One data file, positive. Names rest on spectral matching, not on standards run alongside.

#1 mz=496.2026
Strong, >50%: 185.0802 [C9H13O4+]
Medium, 10-50%: 133.0496 [C5H9O4+] / 153.0542 [C8H9O3+] / 186.0845 / 187.0891 / 209.0802 [C11H13O4+] / 227.0914 [C11H15O5+] / 251.1250 / 281.0994 / 281.1350 / 317.1263 [C17H19NO5+•]
Weak, <10%: 106.9988 / 115.0384 [C5H7O3+] / 127.0385 [C6H7O3+] / 135.0498 / 145.0471 / 154.0609 / 170.0541 / 185.1360 / 194.0630 / 252.1311 / 253.1279 / 269.1365 [C14H21O5+] / 299.1094 / 308.1156 / 311.1428 / 312.1185 / 453.1331
Call: Ion formula C20H34NO13+; adduct and structure open. It comes off at 116 s.

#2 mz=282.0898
Strong, >50%: 156.0104 / 208.0177 [C8H6N3O2S+ loss of C4H10O] / 240.0437 [C9H10N3O3S+ loss of C3H6]
Medium, 10-50%: 108.0433 / 159.0417 [C8H5N3O+•] / 191.0299 / 207.0082 [C8H5N3O2S+•] / 239.0353 [C9H9N3O3S+•] / 241.0475 / 282.0894 [C12H16N3O3S+ precursor]
Weak, <10%: 190.0074 / 191.0678 / 209.0230 / 210.0148 / 222.0343 / 223.0578
Call: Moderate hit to Albendazole oxide, c12ccc([S+]([O-])CCC)cc1nc(NC(=O)OC)[nH]2; C12H15N3O3S as [M+H]+. The formula is firmer than the structure. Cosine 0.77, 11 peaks. It comes off at 150 s.

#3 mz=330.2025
Strong, >50%: 155.1059 [C9H15O2+] / 313.1747 [C15H25N2O5+ loss of NH3]
Medium, 10-50%: 95.0836 / 137.0956 [C9H13O+] / 159.0759 [C6H11N2O3+] / 295.1658 [C15H23N2O4+ loss of H2O + NH3] / 314.1800
Weak, <10%: 84.0450 / 93.0692 [C7H9+] / 99.0787 / 109.0994 / 110.1023 / 113.0682 / 115.0824 / 119.0850 [C9H11+] / 125.0932 / 127.1151 / 153.0905 [C9H13O2+] / 156.1075 / 176.1020 [C6H14N3O3+] / 178.0949 / 189.1298 / 197.1107 / 221.1609 / 249.1598 [C14H21N2O2+ loss of CH7NO3] / 251.1804 / 277.1776 / 312.1966
Call: Ion C15H28N3O5+, likely [M+H]+ of C15H27N3O5; structure open. It comes off at 178 s.
Ranked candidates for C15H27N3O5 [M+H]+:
- 5-(carbamoylamino)-2-(8-oxononanoylamino)pentanoic acid, CC(=O)CCCCCCC(=O)NC(CCCNC(N)=O)C(=O)O 0.41
- CCCCCC(=O)CCC(=O)NC(CCCNC(N)=O)C(=O)O (in silico) 0.06
- not listed 0.53

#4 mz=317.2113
Strong, >50%: 273.2206 [C19H29O+ loss of CO2] / 317.2110 [C20H29O3+ precursor]
Medium, 10-50%: 147.1148 / 149.0959 [C10H13O+] / 171.1163 [C13H15+] / 217.1618 / 253.1939 [C19H25+ loss of CH2O2 + H2O] / 255.2118 / 271.2039 [C19H27O+ loss of CH2O2] / 299.2001 [C20H27O2+ loss of H2O] / 301.2165 / 315.1987
Weak, <10%: 95.0833 / 109.0952 / 119.0757 / 123.1146 / 157.1015 [C12H13+] / 159.1154 [C12H15+] / 161.1323 [C12H17+] / 163.1105 [C11H15O+] / 187.1048 / 206.1178 / 215.1435 / 217.1220 [C14H17O2+] / 228.1832 / 298.1955 / 302.2198 / 315.1685
Call: Ion formula C20H29O3+; adduct and structure open. It comes off at 279 s.

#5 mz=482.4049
Strong, >50%: 465.3784 [C25H53O7+ loss of NH3]
Medium, 10-50%: 89.0568 / 133.0844 / 177.1111 / 283.1753 [C12H27O7+] / 421.3503 [C23H49O6+ loss of C2H7NO] / 466.3819 / 482.4042 [C25H56NO7+ precursor]
Weak, <10%: 85.0984 / 141.1640 / 183.2098 [C13H27+] / 239.1493 [C10H23O6+] / 271.2654 / 284.1755 / 296.1940 / 315.2902 / 422.3560 / 467.3843
Call: Ion C25H56NO7+, likely [M+NH4]+ of C25H52O7; structure open. It comes off at 401 s.
Ranked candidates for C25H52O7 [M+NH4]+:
- CCCCCCCCCCCCCOCCOCCOCCOCCOCCOCCO 0.33
- CC(C)CCCCCCCCCCOCCOCCOCCOCCOCCOCCO 0.15
- not listed 0.52

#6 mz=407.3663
Strong, >50%: 203.1786 [C15H23+] / 407.3668 [C30H47+ precursor]
Medium, 10-50%: 147.1156 [C11H15+] / 149.1317 [C11H17+] / 217.1960
Weak, <10%: 81.0671 / 95.0838 / 97.0969 / 107.0840 / 109.0955 / 119.0811 / 121.1021 / 123.1154 / 133.0996 / 161.1257 / 162.1367 / 173.1265 / 185.1267 / 189.1627 [C14H21+] / 191.1773 / 203.2091 / 204.1838 / 230.1969 / 255.2083 / 267.2139 / 269.2268 [C20H29+] / 283.2413 [C21H31+] / 405.1826
Call: Ion formula C30H47+; adduct and structure open. It comes off at 526 s.
